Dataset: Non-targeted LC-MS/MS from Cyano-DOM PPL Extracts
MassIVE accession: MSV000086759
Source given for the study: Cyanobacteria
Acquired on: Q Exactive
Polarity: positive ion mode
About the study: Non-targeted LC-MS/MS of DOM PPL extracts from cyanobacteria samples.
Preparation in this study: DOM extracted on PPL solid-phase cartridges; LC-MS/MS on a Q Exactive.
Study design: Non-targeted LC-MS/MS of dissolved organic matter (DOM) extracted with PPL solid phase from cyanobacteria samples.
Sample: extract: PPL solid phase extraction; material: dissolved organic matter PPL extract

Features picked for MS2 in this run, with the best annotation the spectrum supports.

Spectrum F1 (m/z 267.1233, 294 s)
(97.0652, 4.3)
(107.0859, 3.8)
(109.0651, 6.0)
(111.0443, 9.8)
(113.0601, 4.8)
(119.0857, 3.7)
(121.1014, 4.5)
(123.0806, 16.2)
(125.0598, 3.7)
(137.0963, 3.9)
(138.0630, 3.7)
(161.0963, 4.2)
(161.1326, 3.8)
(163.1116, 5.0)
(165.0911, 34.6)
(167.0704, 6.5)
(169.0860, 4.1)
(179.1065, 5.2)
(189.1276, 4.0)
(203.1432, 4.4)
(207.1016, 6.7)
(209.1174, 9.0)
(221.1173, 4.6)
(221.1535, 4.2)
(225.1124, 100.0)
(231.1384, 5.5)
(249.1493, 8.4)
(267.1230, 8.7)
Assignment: The ion is C14H19O5+.
Peaks:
  267.1230: precursor
  225.1124: C12H17O4+
  221.1173: C13H17O3+
  209.1174: C12H17O3+
  207.1016: C12H15O3+
  179.1065: C11H15O2+
  169.0860: C9H13O3+
  167.0704: C9H11O3+
  165.0911: C10H13O2+
  163.1116: C11H15O+
  161.0963: C11H13O+
  123.0806: C8H11O+
  121.1014: C9H13+
  113.0601: C6H9O2+
  111.0443: C6H7O2+
  109.0651: C7H9O+
  97.0652: C6H9O+

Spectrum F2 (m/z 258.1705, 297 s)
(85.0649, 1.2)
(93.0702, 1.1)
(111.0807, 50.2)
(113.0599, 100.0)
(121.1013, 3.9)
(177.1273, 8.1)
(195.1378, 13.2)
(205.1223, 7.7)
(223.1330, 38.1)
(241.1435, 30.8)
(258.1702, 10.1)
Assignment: The ion is C13H24NO4+.
Peaks:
  258.1702: precursor
  241.1435: C13H21O4+
  223.1330: C13H19O3+
  205.1223: C13H17O2+
  195.1378: C12H19O2+
  177.1273: C12H17O+
  113.0599: C6H9O2+
  111.0807: C7H11O+

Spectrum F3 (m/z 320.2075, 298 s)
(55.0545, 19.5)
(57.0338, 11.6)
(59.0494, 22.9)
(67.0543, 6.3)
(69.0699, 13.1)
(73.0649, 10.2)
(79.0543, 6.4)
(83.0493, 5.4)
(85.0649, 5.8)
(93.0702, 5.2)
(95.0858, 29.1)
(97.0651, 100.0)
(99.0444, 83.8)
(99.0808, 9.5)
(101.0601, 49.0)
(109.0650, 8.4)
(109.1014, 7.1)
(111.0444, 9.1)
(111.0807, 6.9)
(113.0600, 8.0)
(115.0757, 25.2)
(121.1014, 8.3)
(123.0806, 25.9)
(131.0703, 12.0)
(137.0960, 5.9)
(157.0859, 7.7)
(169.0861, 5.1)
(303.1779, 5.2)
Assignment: The ion is C15H30NO6+.
Peaks:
  169.0861: C9H13O3+
  157.0859: C8H13O3+
  137.0960: C9H13O+
  131.0703: C6H11O3+
  123.0806: C8H11O+
  121.1014: C9H13+
  115.0757: C6H11O2+
  113.0600: C6H9O2+
  111.0807: C7H11O+
  111.0444: C6H7O2+
  109.1014: C8H13+
  109.0650: C7H9O+
  101.0601: C5H9O2+
  99.0808: C6H11O+
  99.0444: C5H7O2+
  97.0651: C6H9O+
  95.0858: C7H11+
  93.0702: C7H9+
  85.0649: C5H9O+
  83.0493: C5H7O+
  79.0543: C6H7+
  73.0649: C4H9O+
  69.0699: C5H9+
  67.0543: C5H7+
  59.0494: C3H7O+
  57.0338: C3H5O+
  55.0545: C4H7+

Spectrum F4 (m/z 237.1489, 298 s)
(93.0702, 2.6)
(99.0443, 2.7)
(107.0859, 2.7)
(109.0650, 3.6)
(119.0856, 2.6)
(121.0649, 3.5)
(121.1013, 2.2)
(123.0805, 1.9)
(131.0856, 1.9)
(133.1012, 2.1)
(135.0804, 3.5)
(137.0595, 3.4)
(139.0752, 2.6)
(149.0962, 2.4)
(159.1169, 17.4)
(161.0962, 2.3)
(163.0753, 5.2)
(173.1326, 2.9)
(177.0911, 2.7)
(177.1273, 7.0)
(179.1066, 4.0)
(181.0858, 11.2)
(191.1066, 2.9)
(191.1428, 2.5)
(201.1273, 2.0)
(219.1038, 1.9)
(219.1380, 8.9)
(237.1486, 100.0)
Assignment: The ion is C14H21O3+.
Peaks:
  237.1486: precursor
  219.1380: C14H19O2+
  201.1273: C14H17O+
  191.1428: C13H19O+
  191.1066: C12H15O2+
  181.0858: C10H13O3+
  179.1066: C11H15O2+
  177.1273: C12H17O+
  177.0911: C11H13O2+
  173.1326: C13H17+
  163.0753: C10H11O2+
  161.0962: C11H13O+
  159.1169: C12H15+
  149.0962: C10H13O+
  139.0752: C8H11O2+
  137.0595: C8H9O2+
  135.0804: C9H11O+
  133.1012: C10H13+
  131.0856: C10H11+
  123.0805: C8H11O+
  121.1013: C9H13+
  121.0649: C8H9O+
  119.0856: C9H11+
  109.0650: C7H9O+
  107.0859: C8H11+
  99.0443: C5H7O2+
  93.0702: C7H9+

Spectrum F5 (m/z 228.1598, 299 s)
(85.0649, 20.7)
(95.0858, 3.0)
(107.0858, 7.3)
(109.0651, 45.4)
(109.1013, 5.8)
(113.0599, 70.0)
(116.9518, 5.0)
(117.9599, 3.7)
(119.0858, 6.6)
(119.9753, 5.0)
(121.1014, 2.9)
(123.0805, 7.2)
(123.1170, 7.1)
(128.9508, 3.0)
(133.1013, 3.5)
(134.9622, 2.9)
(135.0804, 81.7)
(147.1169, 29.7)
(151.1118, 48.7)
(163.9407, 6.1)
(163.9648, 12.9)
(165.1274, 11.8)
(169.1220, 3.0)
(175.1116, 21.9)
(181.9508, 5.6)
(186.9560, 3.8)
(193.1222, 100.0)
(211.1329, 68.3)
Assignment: The ion is C12H22NO3+.
Peaks:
  211.1329: C12H19O3+
  193.1222: C12H17O2+
  175.1116: C12H15O+
  165.1274: C11H17O+
  151.1118: C10H15O+
  147.1169: C11H15+
  135.0804: C9H11O+
  123.1170: C9H15+
  123.0805: C8H11O+
  119.0858: C9H11+
  113.0599: C6H9O2+
  109.1013: C8H13+
  109.0651: C7H9O+
  107.0858: C8H11+
  85.0649: C5H9O+

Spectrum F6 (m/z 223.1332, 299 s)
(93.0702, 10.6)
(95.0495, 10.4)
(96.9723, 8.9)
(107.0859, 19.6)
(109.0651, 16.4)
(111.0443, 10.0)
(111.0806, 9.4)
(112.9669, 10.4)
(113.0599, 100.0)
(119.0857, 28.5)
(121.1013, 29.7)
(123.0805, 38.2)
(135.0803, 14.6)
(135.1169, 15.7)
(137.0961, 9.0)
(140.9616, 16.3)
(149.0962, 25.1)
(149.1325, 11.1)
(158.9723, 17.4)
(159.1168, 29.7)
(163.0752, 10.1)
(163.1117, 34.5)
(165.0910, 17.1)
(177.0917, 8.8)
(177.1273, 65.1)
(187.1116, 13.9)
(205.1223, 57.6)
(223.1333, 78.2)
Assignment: The ion is C13H19O3+.
Peaks:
  223.1333: precursor
  205.1223: C13H17O2+
  187.1116: C13H15O+
  177.1273: C12H17O+
  177.0917: C11H13O2+
  165.0910: C10H13O2+
  163.1117: C11H15O+
  163.0752: C10H11O2+
  159.1168: C12H15+
  149.1325: C11H17+
  149.0962: C10H13O+
  137.0961: C9H13O+
  135.1169: C10H15+
  135.0803: C9H11O+
  123.0805: C8H11O+
  121.1013: C9H13+
  119.0857: C9H11+
  113.0599: C6H9O2+
  111.0806: C7H11O+
  111.0443: C6H7O2+
  109.0651: C7H9O+
  107.0859: C8H11+
  95.0495: C6H7O+
  93.0702: C7H9+

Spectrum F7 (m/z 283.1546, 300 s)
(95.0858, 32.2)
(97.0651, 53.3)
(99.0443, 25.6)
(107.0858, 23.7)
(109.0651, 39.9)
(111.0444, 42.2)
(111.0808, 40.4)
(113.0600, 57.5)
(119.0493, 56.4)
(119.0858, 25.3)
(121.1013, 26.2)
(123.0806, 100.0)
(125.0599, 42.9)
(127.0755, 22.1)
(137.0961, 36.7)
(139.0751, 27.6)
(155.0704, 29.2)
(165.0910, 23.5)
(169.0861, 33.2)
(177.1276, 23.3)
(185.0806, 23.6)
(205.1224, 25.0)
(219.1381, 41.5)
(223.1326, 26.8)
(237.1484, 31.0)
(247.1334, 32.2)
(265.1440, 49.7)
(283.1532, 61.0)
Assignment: The ion is C15H23O5+.
Peaks:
  283.1532: precursor
  265.1440: C15H21O4+
  247.1334: C15H19O3+
  237.1484: C14H21O3+
  223.1326: C13H19O3+
  219.1381: C14H19O2+
  205.1224: C13H17O2+
  185.0806: C9H13O4+
  177.1276: C12H17O+
  169.0861: C9H13O3+
  165.0910: C10H13O2+
  155.0704: C8H11O3+
  139.0751: C8H11O2+
  137.0961: C9H13O+
  127.0755: C7H11O2+
  125.0599: C7H9O2+
  123.0806: C8H11O+
  121.1013: C9H13+
  119.0858: C9H11+
  119.0493: C8H7O+
  113.0600: C6H9O2+
  111.0808: C7H11O+
  111.0444: C6H7O2+
  109.0651: C7H9O+
  107.0858: C8H11+
  99.0443: C5H7O2+
  97.0651: C6H9O+
  95.0858: C7H11+

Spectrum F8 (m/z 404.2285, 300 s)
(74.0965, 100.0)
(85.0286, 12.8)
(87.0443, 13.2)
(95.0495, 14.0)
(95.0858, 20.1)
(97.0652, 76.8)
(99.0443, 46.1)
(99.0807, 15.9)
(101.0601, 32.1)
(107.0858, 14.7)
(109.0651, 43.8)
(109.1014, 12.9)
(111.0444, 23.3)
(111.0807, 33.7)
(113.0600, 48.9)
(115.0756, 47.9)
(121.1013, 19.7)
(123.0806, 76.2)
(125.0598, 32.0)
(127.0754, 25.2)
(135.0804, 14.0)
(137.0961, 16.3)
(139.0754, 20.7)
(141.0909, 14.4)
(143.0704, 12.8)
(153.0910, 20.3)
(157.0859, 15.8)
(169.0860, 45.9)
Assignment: The ion is C19H34NO8+.
Peaks:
  169.0860: C9H13O3+
  157.0859: C8H13O3+
  153.0910: C9H13O2+
  143.0704: C7H11O3+
  141.0909: C8H13O2+
  139.0754: C8H11O2+
  137.0961: C9H13O+
  135.0804: C9H11O+
  127.0754: C7H11O2+
  125.0598: C7H9O2+
  123.0806: C8H11O+
  121.1013: C9H13+
  115.0756: C6H11O2+
  113.0600: C6H9O2+
  111.0807: C7H11O+
  111.0444: C6H7O2+
  109.1014: C8H13+
  109.0651: C7H9O+
  107.0858: C8H11+
  101.0601: C5H9O2+
  99.0807: C6H11O+
  99.0443: C5H7O2+
  97.0652: C6H9O+
  95.0858: C7H11+
  95.0495: C6H7O+
  87.0443: C4H7O2+
  85.0286: C4H5O2+
